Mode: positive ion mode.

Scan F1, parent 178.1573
120.0795  28 [C8H10N+ (loss of C4H10)], 133.0996  186 [C10H13+ (loss of C2H7N)], 134.0948  17 [C9H12N+ (loss of C3H8)], 136.1105  19 [C9H14N+ (loss of C3H6)], 137.0775  12, 148.1103  10 [C10H14N+ (loss of C2H6)], 162.1258  166 [C11H16N+ (loss of CH4)], 176.1413  88, 178.1569  1000 [C12H20N+ precursor]
Result: Likely formula C12H19N ([M+H]+, ion C12H20N+). (p = 0.98). RT = 14.1 min.
Structure candidates for C12H19N [M+H]+, most likely first: 2,6-Diisopropylaniline, CC(C)c1cccc(C(C)C)c1N: 31%; not listed: 69%

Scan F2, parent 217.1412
121.0998  475 [C9H13+ (loss of C2H8O4)], 125.0946  1000 [C8H13O+ (loss of C3H8O3)], 129.0530  180 [C6H9O3+ (loss of C5H12O)], 135.0788  222 [C9H11O+ (loss of C2H10O3)], 139.1100  640 [C9H15O+ (loss of C2H6O3)], 153.0890  189 [C9H13O2+ (loss of C2H8O2)], 155.0683  703 [C8H11O3+ (loss of C3H10O)], 157.0991  157, 157.1203  172 [C9H17O2+ (loss of C2H4O2)], 171.1146  190, 173.0786  450 [C8H13O4+ (loss of C3H8)], 175.0732  161, 203.1254  797 [C10H19O4+ (loss of CH2)], 217.1407  285 [C11H21O4+ precursor]
Result: Likely formula C11H20O4 ([M+H]+, ion C11H21O4+). (p = 0.96). RT = 14.6 min

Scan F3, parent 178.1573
120.0794  27 [C8H10N+ (loss of C4H10)], 133.0996  179 [C10H13+ (loss of C2H7N)], 134.0948  14 [C9H12N+ (loss of C3H8)], 136.1105  20 [C9H14N+ (loss of C3H6)], 148.1103  11 [C10H14N+ (loss of C2H6)], 162.1257  160 [C11H16N+ (loss of CH4)], 176.1413  97, 178.1568  1000 [C12H20N+ precursor]
Result: Likely formula C12H19N ([M+H]+, ion C12H20N+). (p = 0.98). RT = 15.2 min.
Structure candidates for C12H19N [M+H]+, most likely first: 2,6-Diisopropylaniline, CC(C)c1cccc(C(C)C)c1N: 31%; not listed: 69%

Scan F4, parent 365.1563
217.1195  706 [C14H17O2+ (loss of C5H8O5)], 227.1037  584 [C15H15O2+ (loss of C4H10O5)], 231.0984  455 [C14H15O3+ (loss of C5H10O4)], 231.1355  467 [C15H19O2+ (loss of C4H6O5)], 259.0932  444 [C15H15O4+ (loss of C4H10O3)], 269.1136  528 [C17H17O3+ (loss of C2H8O4)], 273.1453  435 [C17H21O3+ (loss of C2H4O4)], 287.0883  409 [C16H15O5+ (loss of C3H10O2)], 287.1251  1000 [C17H19O4+ (loss of C2H6O3)], 301.1414  423, 305.1341  465 [C17H21O5+ (loss of C2H4O2)], 333.1287  416 [C18H21O6+ (loss of CH4O)], 347.1455  638 [C19H23O6+ (loss of H2O)], 365.1541  896 [C19H25O7+ precursor]
Result: Likely formula C19H24O7 ([M+H]+, ion C19H25O7+). (p = 0.91). RT = 14.5 min.
Structure candidates for C19H24O7 [M+H]+, most likely first: Nagilactone B, CC(C)c1oc(=O)cc2c1C(O)C1OC(=O)C3(C)CC(O)C(O)C2(C)C13: 19%; COC(=O)C1C2C(C)C(=O)OC2(CCC(=O)O)C2CCC3CC12CC3=O: 7%; not listed: 74%

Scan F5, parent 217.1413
121.0996  365 [C9H13+ (loss of C2H8O4)], 125.0946  1000 [C8H13O+ (loss of C3H8O3)], 128.0605  105, 129.0529  125 [C6H9O3+ (loss of C5H12O)], 131.0839  125 [C10H11+ (loss of CH10O4)], 135.0788  228 [C9H11O+ (loss of C2H10O3)], 135.1151  177 [C10H15+ (loss of CH6O4)], 139.1101  576 [C9H15O+ (loss of C2H6O3)], 143.0838  172, 153.0889  211 [C9H13O2+ (loss of C2H8O2)], 155.0683  610 [C8H11O3+ (loss of C3H10O)], 173.0786  458 [C8H13O4+ (loss of C3H8)], 203.1250  583 [C10H19O4+ (loss of CH2)], 217.1408  244 [C11H21O4+ precursor]
Result: Likely formula C11H20O4 ([M+H]+, ion C11H21O4+). (p = 0.96). RT = 15.0 min

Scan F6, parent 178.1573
120.0794  26 [C8H10N+ (loss of C4H10)], 133.0996  177 [C10H13+ (loss of C2H7N)], 134.0947  13 [C9H12N+ (loss of C3H8)], 136.1104  21 [C9H14N+ (loss of C3H6)], 148.1103  8 [C10H14N+ (loss of C2H6)], 162.1257  155 [C11H16N+ (loss of CH4)], 176.1412  90, 178.1568  1000 [C12H20N+ precursor]
Result: Likely formula C12H19N ([M+H]+, ion C12H20N+). Likely class: Benzene and substituted derivatives. (p = 0.98). RT = 16.1 min.
Structure candidates for C12H19N [M+H]+, most likely first: 2,6-Diisopropylaniline, CC(C)c1cccc(C(C)C)c1N: 31%; not listed: 69%

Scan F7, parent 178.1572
120.0794  26 [C8H10N+ (loss of C4H10)], 133.0996  191 [C10H13+ (loss of C2H7N)], 134.0947  15 [C9H12N+ (loss of C3H8)], 136.1104  20 [C9H14N+ (loss of C3H6)], 148.1104  9 [C10H14N+ (loss of C2H6)], 162.1257  157 [C11H16N+ (loss of CH4)], 176.1412  90, 178.1568  1000 [C12H20N+ precursor]
Result: Likely formula C12H19N ([M+H]+, ion C12H20N+). (p = 0.98). RT = 14.6 min.
Structure candidates for C12H19N [M+H]+, most likely first: 2,6-Diisopropylaniline, CC(C)c1cccc(C(C)C)c1N: 31%; not listed: 69%

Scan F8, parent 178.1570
120.0794  27 [C8H10N+ (loss of C4H10)], 133.0996  181 [C10H13+ (loss of C2H7N)], 134.0948  17 [C9H12N+ (loss of C3H8)], 136.1105  19 [C9H14N+ (loss of C3H6)], 148.1104  10 [C10H14N+ (loss of C2H6)], 162.1257  151 [C11H16N+ (loss of CH4)], 176.1413  94, 178.1568  1000 [C12H20N+ precursor]
Result: Likely formula C12H19N ([M+H]+, ion C12H20N+). (p = 0.98). RT = 13.8 min.
Structure candidates for C12H19N [M+H]+, most likely first: 2,6-Diisopropylaniline, CC(C)c1cccc(C(C)C)c1N: 31%; not listed: 69%

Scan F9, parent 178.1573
120.0794  28 [C8H10N+ (loss of C4H10)], 133.0996  182 [C10H13+ (loss of C2H7N)], 134.0948  14 [C9H12N+ (loss of C3H8)], 136.1105  20 [C9H14N+ (loss of C3H6)], 148.1103  9 [C10H14N+ (loss of C2H6)], 162.1258  160 [C11H16N+ (loss of CH4)], 176.1413  99, 178.1569  1000 [C12H20N+ precursor]
Result: Likely formula C12H19N ([M+H]+, ion C12H20N+). (p = 0.98). RT = 15.0 min.
Structure candidates for C12H19N [M+H]+, most likely first: 2,6-Diisopropylaniline, CC(C)c1cccc(C(C)C)c1N: 31%; not listed: 69%

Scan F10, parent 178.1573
120.0794  28 [C8H10N+ (loss of C4H10)], 133.0996  184 [C10H13+ (loss of C2H7N)], 134.0948  16 [C9H12N+ (loss of C3H8)], 136.1105  20 [C9H14N+ (loss of C3H6)], 148.1104  10 [C10H14N+ (loss of C2H6)], 162.1257  163 [C11H16N+ (loss of CH4)], 176.1412  89, 178.1568  1000 [C12H20N+ precursor]
Result: Likely formula C12H19N ([M+H]+, ion C12H20N+). (p = 0.98). RT = 14.8 min.
Structure candidates for C12H19N [M+H]+, most likely first: 2,6-Diisopropylaniline, CC(C)c1cccc(C(C)C)c1N: 31%; not listed: 69%

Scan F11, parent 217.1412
121.0997  544 [C9H13+ (loss of C2H8O4)], 125.0946  1000 [C8H13O+ (loss of C3H8O3)], 129.0527  225 [C6H9O3+ (loss of C5H12O)], 135.0786  232 [C9H11O+ (loss of C2H10O3)], 135.1152  196 [C10H15+ (loss of CH6O4)], 139.1101  567 [C9H15O+ (loss of C2H6O3)], 143.0838  271, 153.0889  235 [C9H13O2+ (loss of C2H8O2)], 155.0683  689 [C8H11O3+ (loss of C3H10O)], 157.0991  315, 171.1144  199, 173.0784  604 [C8H13O4+ (loss of C3H8)], 203.1253  528 [C10H19O4+ (loss of CH2)], 217.1402  325 [C11H21O4+ precursor]
Result: Likely formula C11H20O4 ([M+H]+, ion C11H21O4+). (p = 0.96). RT = 14.4 min

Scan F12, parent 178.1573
120.0794  30 [C8H10N+ (loss of C4H10)], 133.0996  181 [C10H13+ (loss of C2H7N)], 134.0948  14 [C9H12N+ (loss of C3H8)], 136.1104  21 [C9H14N+ (loss of C3H6)], 148.1104  9 [C10H14N+ (loss of C2H6)], 162.1257  159 [C11H16N+ (loss of CH4)], 176.1412  94, 178.1568  1000 [C12H20N+ precursor]
Result: Likely formula C12H19N ([M+H]+, ion C12H20N+). Likely class: Benzene and substituted derivatives. (p = 0.98). RT = 14.7 min.
Structure candidates for C12H19N [M+H]+, most likely first: 2,6-Diisopropylaniline, CC(C)c1cccc(C(C)C)c1N: 31%; not listed: 69%

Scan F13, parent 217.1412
121.0997  446 [C9H13+ (loss of C2H8O4)], 125.0946  1000 [C8H13O+ (loss of C3H8O3)], 129.0528  189 [C6H9O3+ (loss of C5H12O)], 135.0787  260 [C9H11O+ (loss of C2H10O3)], 135.1151  144 [C10H15+ (loss of CH6O4)], 139.1100  536 [C9H15O+ (loss of C2H6O3)], 143.0837  140, 153.0890  133 [C9H13O2+ (loss of C2H8O2)], 155.0683  726 [C8H11O3+ (loss of C3H10O)], 157.0992  171, 171.1147  146, 173.0789  510 [C8H13O4+ (loss of C3H8)], 203.1252  614 [C10H19O4+ (loss of CH2)], 217.1406  298 [C11H21O4+ precursor]
Result: Likely formula C11H20O4 ([M+H]+, ion C11H21O4+). (p = 0.96). RT = 14.8 min

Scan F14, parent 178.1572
120.0794  28 [C8H10N+ (loss of C4H10)], 133.0996  180 [C10H13+ (loss of C2H7N)], 134.0948  14 [C9H12N+ (loss of C3H8)], 136.1104  22 [C9H14N+ (loss of C3H6)], 148.1101  10 [C10H14N+ (loss of C2H6)], 160.1101  7, 162.1257  159 [C11H16N+ (loss of CH4)], 176.1412  93, 178.1568  1000 [C12H20N+ precursor]
Result: Likely formula C12H19N ([M+H]+, ion C12H20N+). Likely class: Benzene and substituted derivatives. (p = 0.98). RT = 15.9 min.
Structure candidates for C12H19N [M+H]+, most likely first: 2,6-Diisopropylaniline, CC(C)c1cccc(C(C)C)c1N: 31%; not listed: 69%

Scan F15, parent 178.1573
120.0794  29 [C8H10N+ (loss of C4H10)], 133.0996  178 [C10H13+ (loss of C2H7N)], 134.0948  15 [C9H12N+ (loss of C3H8)], 136.1105  21 [C9H14N+ (loss of C3H6)], 148.1103  10 [C10H14N+ (loss of C2H6)], 162.1258  162 [C11H16N+ (loss of CH4)], 176.1413  91, 178.1568  1000 [C12H20N+ precursor]
Result: Likely formula C12H19N ([M+H]+, ion C12H20N+). (p = 0.98). RT = 14.5 min.
Structure candidates for C12H19N [M+H]+, most likely first: 2,6-Diisopropylaniline, CC(C)c1cccc(C(C)C)c1N: 31%; not listed: 69%

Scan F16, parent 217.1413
121.0999  418 [C9H13+ (loss of C2H8O4)], 125.0946  1000 [C8H13O+ (loss of C3H8O3)], 131.0840  125 [C10H11+ (loss of CH10O4)], 135.0789  188 [C9H11O+ (loss of C2H10O3)], 139.1101  537 [C9H15O+ (loss of C2H6O3)], 149.0942  110 [C10H13O+ (loss of CH8O3)], 153.0887  208 [C9H13O2+ (loss of C2H8O2)], 155.0685  607 [C8H11O3+ (loss of C3H10O)], 157.0992  156, 157.1205  112 [C9H17O2+ (loss of C2H4O2)], 173.0787  423 [C8H13O4+ (loss of C3H8)], 189.0891  145, 203.1252  681 [C10H19O4+ (loss of CH2)], 217.1405  262 [C11H21O4+ precursor]
Result: Likely formula C11H20O4 ([M+H]+, ion C11H21O4+). (p = 0.96). RT = 15.1 min

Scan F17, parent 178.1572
120.0794  25 [C8H10N+ (loss of C4H10)], 133.0996  187 [C10H13+ (loss of C2H7N)], 134.0948  16 [C9H12N+ (loss of C3H8)], 136.1105  21 [C9H14N+ (loss of C3H6)], 137.0774  13, 148.1104  9 [C10H14N+ (loss of C2H6)], 160.1102  8, 162.1258  160 [C11H16N+ (loss of CH4)], 176.1413  95, 178.1568  1000 [C12H20N+ precursor]
Result: Likely formula C12H19N ([M+H]+, ion C12H20N+). Likely class: Benzene and substituted derivatives. (p = 0.98). RT = 14.0 min.
Structure candidates for C12H19N [M+H]+, most likely first: 2,6-Diisopropylaniline, CC(C)c1cccc(C(C)C)c1N: 31%; not listed: 69%

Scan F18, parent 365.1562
199.1095  422 [C14H15O+ (loss of C5H10O6)], 203.1039  495 [C13H15O2+ (loss of C6H10O5)], 206.9258  470, 231.0990  406 [C14H15O3+ (loss of C5H10O4)], 241.1192  370 [C16H17O2+ (loss of C3H8O5)], 245.1140  593 [C15H17O3+ (loss of C4H8O4)], 255.0977  436 [C16H15O3+ (loss of C3H10O4)], 273.1090  473 [C16H17O4+ (loss of C3H8O3)], 287.1247  770 [C17H19O4+ (loss of C2H6O3)], 315.1187  444 [C18H19O5+ (loss of CH6O2)], 319.1490  413, 333.1297  628 [C18H21O6+ (loss of CH4O)], 347.1448  492 [C19H23O6+ (loss of H2O)], 365.1554  1000 [C19H25O7+ precursor]
Result: Likely formula C19H24O7 ([M+H]+, ion C19H25O7+). (p = 0.90). RT = 15.2 min

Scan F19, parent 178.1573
120.0794  27 [C8H10N+ (loss of C4H10)], 133.0996  186 [C10H13+ (loss of C2H7N)], 134.0949  13 [C9H12N+ (loss of C3H8)], 136.1105  20 [C9H14N+ (loss of C3H6)], 148.1103  10 [C10H14N+ (loss of C2H6)], 162.1258  160 [C11H16N+ (loss of CH4)], 176.1413  93, 178.1568  1000 [C12H20N+ precursor]
Result: Likely formula C12H19N ([M+H]+, ion C12H20N+). Likely class: Benzene and substituted derivatives. (p = 0.98). RT = 14.3 min.
Structure candidates for C12H19N [M+H]+, most likely first: 2,6-Diisopropylaniline, CC(C)c1cccc(C(C)C)c1N: 31%; not listed: 69%

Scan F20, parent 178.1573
120.0794  25 [C8H10N+ (loss of C4H10)], 133.0996  178 [C10H13+ (loss of C2H7N)], 134.0948  14 [C9H12N+ (loss of C3H8)], 136.1104  20 [C9H14N+ (loss of C3H6)], 148.1103  10 [C10H14N+ (loss of C2H6)], 162.1257  160 [C11H16N+ (loss of CH4)], 176.1413  90, 178.1568  1000 [C12H20N+ precursor]
Result: Likely formula C12H19N ([M+H]+, ion C12H20N+). (p = 0.98). RT = 15.4 min.
Structure candidates for C12H19N [M+H]+, most likely first: 2,6-Diisopropylaniline, CC(C)c1cccc(C(C)C)c1N: 31%; not listed: 69%

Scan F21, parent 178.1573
120.0794  27 [C8H10N+ (loss of C4H10)], 133.0996  186 [C10H13+ (loss of C2H7N)], 134.0948  14 [C9H12N+ (loss of C3H8)], 136.1105  21 [C9H14N+ (loss of C3H6)], 148.1103  9 [C10H14N+ (loss of C2H6)], 162.1257  160 [C11H16N+ (loss of CH4)], 176.1412  94, 178.1568  1000 [C12H20N+ precursor]
Result: Likely formula C12H19N ([M+H]+, ion C12H20N+). (p = 0.98). RT = 16.0 min.
Structure candidates for C12H19N [M+H]+, most likely first: 2,6-Diisopropylaniline, CC(C)c1cccc(C(C)C)c1N: 31%; not listed: 69%

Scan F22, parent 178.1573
120.0794  28 [C8H10N+ (loss of C4H10)], 133.0996  189 [C10H13+ (loss of C2H7N)], 134.0948  15 [C9H12N+ (loss of C3H8)], 136.1105  20 [C9H14N+ (loss of C3H6)], 148.1103  8 [C10H14N+ (loss of C2H6)], 160.1102  8, 162.1257  164 [C11H16N+ (loss of CH4)], 176.1413  99, 178.1568  1000 [C12H20N+ precursor]
Result: Likely formula C12H19N ([M+H]+, ion C12H20N+). (p = 0.98). RT = 14.4 min.
Structure candidates for C12H19N [M+H]+, most likely first: 2,6-Diisopropylaniline, CC(C)c1cccc(C(C)C)c1N: 31%; not listed: 69%

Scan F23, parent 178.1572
120.0794  28 [C8H10N+ (loss of C4H10)], 133.0996  182 [C10H13+ (loss of C2H7N)], 134.0948  16 [C9H12N+ (loss of C3H8)], 136.1105  17 [C9H14N+ (loss of C3H6)], 148.1105  9 [C10H14N+ (loss of C2H6)], 162.1257  158 [C11H16N+ (loss of CH4)], 176.1413  90, 178.1568  1000 [C12H20N+ precursor]
Result: Likely formula C12H19N ([M+H]+, ion C12H20N+). (p = 0.98). RT = 15.7 min.
Structure candidates for C12H19N [M+H]+, most likely first: 2,6-Diisopropylaniline, CC(C)c1cccc(C(C)C)c1N: 31%; not listed: 69%

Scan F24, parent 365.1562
217.1206  447 [C14H17O2+ (loss of C5H8O5)], 227.1043  571 [C15H15O2+ (loss of C4H10O5)], 241.1196  497 [C16H17O2+ (loss of C3H8O5)], 259.1295  851 [C16H19O3+ (loss of C3H6O4)], 273.1085  719 [C16H17O4+ (loss of C3H8O3)], 273.1448  463 [C17H21O3+ (loss of C2H4O4)], 287.1252  579 [C17H19O4+ (loss of C2H6O3)], 315.1193  562 [C18H19O5+ (loss of CH6O2)], 319.1519  693, 319.1867  446, 333.1283  533 [C18H21O6+ (loss of CH4O)], 347.1453  1000 [C19H23O6+ (loss of H2O)], 347.1810  556, 365.1533  691 [C19H25O7+ precursor]
Result: Likely formula C19H24O7 ([M+H]+, ion C19H25O7+). (p = 0.84). RT = 15.3 min.
Structure candidates for C19H24O7 [M+H]+, most likely first: COC(=O)C1C2C(C)C(=O)OC2(CCC(=O)O)C2CCC3CC12CC3=O: 5%; Nagilactone B, CC(C)c1oc(=O)cc2c1C(O)C1OC(=O)C3(C)CC(O)C(O)C2(C)C13: 4%; COC(=O)C1C2C3(C)CC(O)C(O)C2(OC3=O)C2CCC3CC12CC3=O: 3%; not listed: 88%

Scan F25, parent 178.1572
120.0794  26 [C8H10N+ (loss of C4H10)], 133.0996  183 [C10H13+ (loss of C2H7N)], 134.0948  15 [C9H12N+ (loss of C3H8)], 136.1105  20 [C9H14N+ (loss of C3H6)], 148.1103  10 [C10H14N+ (loss of C2H6)], 162.1257  154 [C11H16N+ (loss of CH4)], 176.1413  91, 178.1568  1000 [C12H20N+ precursor]
Result: Likely formula C12H19N ([M+H]+, ion C12H20N+). (p = 0.98). RT = 16.2 min.
Structure candidates for C12H19N [M+H]+, most likely first: 2,6-Diisopropylaniline, CC(C)c1cccc(C(C)C)c1N: 31%; not listed: 69%

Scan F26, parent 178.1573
120.0794  27 [C8H10N+ (loss of C4H10)], 133.0996  180 [C10H13+ (loss of C2H7N)], 134.0948  15 [C9H12N+ (loss of C3H8)], 136.1104  21 [C9H14N+ (loss of C3H6)], 148.1103  10 [C10H14N+ (loss of C2H6)], 162.1257  168 [C11H16N+ (loss of CH4)], 176.1412  93, 178.1568  1000 [C12H20N+ precursor]
Result: Likely formula C12H19N ([M+H]+, ion C12H20N+). (p = 0.98). RT = 15.3 min.
Structure candidates for C12H19N [M+H]+, most likely first: 2,6-Diisopropylaniline, CC(C)c1cccc(C(C)C)c1N: 31%; not listed: 69%

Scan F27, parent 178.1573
120.0794  30 [C8H10N+ (loss of C4H10)], 133.0996  190 [C10H13+ (loss of C2H7N)], 134.0948  17 [C9H12N+ (loss of C3H8)], 136.1105  19 [C9H14N+ (loss of C3H6)], 148.1102  9 [C10H14N+ (loss of C2H6)], 162.1257  165 [C11H16N+ (loss of CH4)], 176.1413  90, 178.1568  1000 [C12H20N+ precursor]
Result: Likely formula C12H19N ([M+H]+, ion C12H20N+). Likely class: Benzene and substituted derivatives. (p = 0.98). RT = 14.9 min.
Structure candidates for C12H19N [M+H]+, most likely first: 2,6-Diisopropylaniline, CC(C)c1cccc(C(C)C)c1N: 31%; not listed: 69%

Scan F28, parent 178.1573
120.0794  28 [C8H10N+ (loss of C4H10)], 133.0996  181 [C10H13+ (loss of C2H7N)], 134.0948  16 [C9H12N+ (loss of C3H8)], 136.1105  20 [C9H14N+ (loss of C3H6)], 162.1257  164 [C11H16N+ (loss of CH4)], 176.1413  89, 178.1568  1000 [C12H20N+ precursor]
Result: Likely formula C12H19N ([M+H]+, ion C12H20N+). (p = 0.98). RT = 15.5 min.
Structure candidates for C12H19N [M+H]+, most likely first: 2,6-Diisopropylaniline, CC(C)c1cccc(C(C)C)c1N: 31%; not listed: 69%

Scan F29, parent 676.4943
216.1931  99 [C12H26NO2+], 266.2810  156 [C18H36N+], 284.2911  186 [C18H38NO+], 464.4410  77 [C30H58NO2+], 482.4510  1000 [C30H60NO3+ (loss of C6H10O7)], 500.4615  514 [C30H62NO4+ (loss of C6H8O6)], 658.4828  64 [C36H68NO9+ (loss of H2O)]
Result: Likely formula C36H69NO10 ([M+H]+, ion C36H70NO10+). (p = 0.95). RT = 13.9 min.
Structure candidates for C36H69NO10 [M+H]+, most likely first: CCCCCCCCCCCCCCCC(O)C(COC1OC(C(=O)O)C(O)C(O)C1O)NC(=O)C(O)CCCCCCCCCC (in silico): 19%; not listed: 81%

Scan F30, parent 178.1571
120.0794  24 [C8H10N+ (loss of C4H10)], 133.0996  162 [C10H13+ (loss of C2H7N)], 134.0949  18 [C9H12N+ (loss of C3H8)], 136.1105  17 [C9H14N+ (loss of C3H6)], 148.1104  9 [C10H14N+ (loss of C2H6)], 149.1181  13, 162.1257  145 [C11H16N+ (loss of CH4)], 163.1335  7, 176.1413  85, 178.1568  1000 [C12H20N+ precursor]
Result: Likely formula C12H19N ([M+H]+, ion C12H20N+). Likely class: Benzene and substituted derivatives. (p = 0.98). RT = 13.7 min.
Structure candidates for C12H19N [M+H]+, most likely first: 2,6-Diisopropylaniline, CC(C)c1cccc(C(C)C)c1N: 31%; not listed: 69%

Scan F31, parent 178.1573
120.0795  27 [C8H10N+ (loss of C4H10)], 133.0996  185 [C10H13+ (loss of C2H7N)], 134.0948  15 [C9H12N+ (loss of C3H8)], 136.1105  22 [C9H14N+ (loss of C3H6)], 148.1103  8 [C10H14N+ (loss of C2H6)], 162.1258  161 [C11H16N+ (loss of CH4)], 176.1413  91, 178.1568  1000 [C12H20N+ precursor]
Result: Likely formula C12H19N ([M+H]+, ion C12H20N+). (p = 0.98). RT = 14.2 min.
Structure candidates for C12H19N [M+H]+, most likely first: 2,6-Diisopropylaniline, CC(C)c1cccc(C(C)C)c1N: 31%; not listed: 69%

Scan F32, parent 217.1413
121.0998  485 [C9H13+ (loss of C2H8O4)], 125.0946  1000 [C8H13O+ (loss of C3H8O3)], 129.0529  177 [C6H9O3+ (loss of C5H12O)], 135.0787  248 [C9H11O+ (loss of C2H10O3)], 139.1101  409 [C9H15O+ (loss of C2H6O3)], 143.0837  185, 153.0890  187 [C9H13O2+ (loss of C2H8O2)], 155.0683  646 [C8H11O3+ (loss of C3H10O)], 157.0992  183, 157.1199  147 [C9H17O2+ (loss of C2H4O2)], 171.1148  151, 173.0787  393 [C8H13O4+ (loss of C3H8)], 203.1250  645 [C10H19O4+ (loss of CH2)], 217.1404  273 [C11H21O4+ precursor]
Result: Likely formula C11H20O4 ([M+H]+, ion C11H21O4+). (p = 0.96). RT = 14.7 min

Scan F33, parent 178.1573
120.0794  29 [C8H10N+ (loss of C4H10)], 133.0996  176 [C10H13+ (loss of C2H7N)], 134.0948  15 [C9H12N+ (loss of C3H8)], 136.1105  18 [C9H14N+ (loss of C3H6)], 148.1105  9 [C10H14N+ (loss of C2H6)], 160.1102  8, 162.1258  164 [C11H16N+ (loss of CH4)], 176.1413  93, 178.1568  1000 [C12H20N+ precursor]
Result: Likely formula C12H19N ([M+H]+, ion C12H20N+). (p = 0.98). RT = 15.6 min.
Structure candidates for C12H19N [M+H]+, most likely first: 2,6-Diisopropylaniline, CC(C)c1cccc(C(C)C)c1N: 31%; not listed: 69%

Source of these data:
Acquired on: Orbitrap Fusion
Preparation in this study: Positive mode LC-MS/MS on an Orbitrap Fusion; MS2 acquisition.
Method: positive mode, MS2, Orbitrap Fusion
Dataset: DOM Interlab-LCMS 2021 - lab20
Keywords: Marine DOM, algal extracts, interlab study
MassIVE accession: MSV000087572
